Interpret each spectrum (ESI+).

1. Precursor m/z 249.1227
70.065 31 C4H8N+
72.081 80 C4H10N+
84.081 47 C5H10N+
86.096 100 C5H12N+
104.053 29
110.071 27
120.081 20 C8H10N+
129.102 20 C6H13N2O+
156.077 25
158.096 26 C11H12N+ (C2H5NO3 lost)
178.086 24 C10H12NO2+ (C3H5NO lost)
214.090 17
231.113 19 C13H15N2O2+ (H2O lost)
232.097 35 C13H14NO3+ (NH3 lost)
Assignment: Tentative composition C13H17N2O3+. Confidence 0.74. Elutes at 1.3 min.

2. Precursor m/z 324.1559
70.065 36 C4H8N+
72.081 25 C4H10N+
74.060 29 C3H8NO+
84.044 15 C4H6NO+
84.081 40 C5H10N+
86.060 27 C4H8NO+
86.097 52 C5H12N+
113.071 27 C5H9N2O+
120.081 100 C8H10N+
129.102 26 C6H13N2O+
130.087 14
131.082 61 C5H11N2O2+
159.076 45 C6H11N2O3+
166.086 78 C9H12NO2+
Assignment: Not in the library, but it fragments like Glu-Val-Phe (CC(C)C(NC(=O)C(N)CCC(=O)O)C(=O)NC(Cc1ccccc1)C(=O)O) offset by -70.0419 = -C4H6O. 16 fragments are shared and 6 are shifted. So [M+H]+ of C15H21N3O5. The scaffold is a hypothesis. Elutes at 1.4 min.

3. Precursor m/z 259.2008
70.065 21 C4H8N+
72.081 29 C4H10N+
84.045 20 C4H6NO+
84.081 67 C5H10N+
86.096 100 C5H12N+
129.102 35 C6H13N2O+
130.087 23 C6H12NO2+
132.102 29 C6H14NO2+
147.113 17 C6H15N2O2+
188.071 28
197.129 25 C10H17N2O2+ (C3H10O lost)
219.124 18
243.134 14
259.201 69 C13H27N2O3+ precursor
Assignment: Likely formula C13H26N2O3 ([M+H]+, ion C13H27N2O3+). Class: Carboxylic acids and derivatives. Confidence 0.93. Elutes at 1.4 min.

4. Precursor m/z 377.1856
70.065 46 C4H8N+
72.081 100 C4H10N+
84.081 22 C5H10N+
86.097 78 C5H12N+
104.053 22 C4H10NS+
110.071 12 C5H8N3+
116.071 26 C5H10NO2+
117.102 14 C5H13N2O+
120.081 15 C8H10N+
129.102 11 C6H13N2O+
136.076 16 C8H10NO+
150.058 12 C5H12NO2S+
217.137 20 C10H21N2OS+
228.134 21 C10H18N3O3+
Assignment: Likely formula C15H28N4O5S ([M+H]+, ion C15H29N4O5S+). Confidence 0.96. Elutes at 1.3 min.

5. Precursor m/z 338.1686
70.065 49 C4H8N+
72.081 66 C4H10N+
74.060 33 C3H8NO+
84.045 24 C4H6NO+
84.081 69 C5H10N+
86.097 94 C5H12N+
113.071 40 C5H9N2O+
120.081 100 C8H10N+
129.102 56 C6H13N2O+
136.076 35 C8H10NO+
164.070 25 C9H10NO2+
176.107 36 C11H14NO+
182.081 31 C9H12NO3+
221.129 25 C12H17N2O2+
Assignment: Likely formula C16H23N3O5 ([M+H]+, ion C16H24N3O5+). Confidence 0.98. Elutes at 1.4 min.

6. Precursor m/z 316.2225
70.065 12 C4H8N+
72.081 16 C4H10N+
84.081 7 C5H10N+
86.096 100 C5H12N+
87.100 5
116.071 8 C5H10NO2+
129.102 5 C6H13N2O+
173.129 8 C8H17N2O2+
199.181 33 C11H23N2O+
200.184 4
201.124 6 C9H17N2O3+
203.139 8 C9H19N2O3+
227.175 11 C12H23N2O2+ (C3H7NO2 lost)
Assignment: Likely formula C15H29N3O4 ([M+H]+, ion C15H30N3O4+). Confidence 0.99. Elutes at 1.4 min.

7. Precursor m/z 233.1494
56.050 11 C3H6N+
70.065 8 C4H8N+
72.081 40 C4H10N+
73.084 16
74.060 100 C3H8NO+
84.045 7 C4H6NO+
84.081 13 C5H10N+
86.097 85 C5H12N+
87.100 7
129.103 8 C6H13N2O+
132.102 30 C6H14NO2+
187.144 16 C9H19N2O2+ (CH2O2 lost)
215.139 7 C10H19N2O3+ (H2O lost)
233.149 11 C10H21N2O4+ precursor
Assignment: Ion formula C10H21N2O4+; adduct and structure open. Class: Carboxylic acids and derivatives. Confidence 1.00. Elutes at 1.3 min.

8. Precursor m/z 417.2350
70.065 18 C4H8N+
72.081 42 C4H10N+
84.081 13 C5H10N+
86.097 100 C5H12N+
87.101 6
116.071 7 C5H10NO2+
129.103 11 C6H13N2O+
143.118 15 C7H15N2O+
157.134 6 C8H17N2O+
171.115 9
185.165 7 C10H21N2O+
199.181 14 C11H23N2O+
201.124 6 C9H17N2O3+
247.129 9 C10H19N2O5+
Assignment: Likely formula C18H32N4O7 ([M+H]+, ion C18H33N4O7+). Class: Polypeptides. Confidence 0.97. Elutes at 1.4 min.

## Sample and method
Organism or sample type: Mus musculus
Mass spectrometer: Q-Exactive
Preparation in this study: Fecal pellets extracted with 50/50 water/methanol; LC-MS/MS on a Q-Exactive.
Setting: On counter
Cage: 3
Genotype: LDLR knockout
Medium: high-fat diet
Time: collection 1
Treatment: room air control
Latitude and longitude as deposited: 32.84 N, 117.26 W
Material: feces
Dose: 8 weeks
Extract: 50/50 water/methanol
Study: Mouse Fecal Metabolites
Accession: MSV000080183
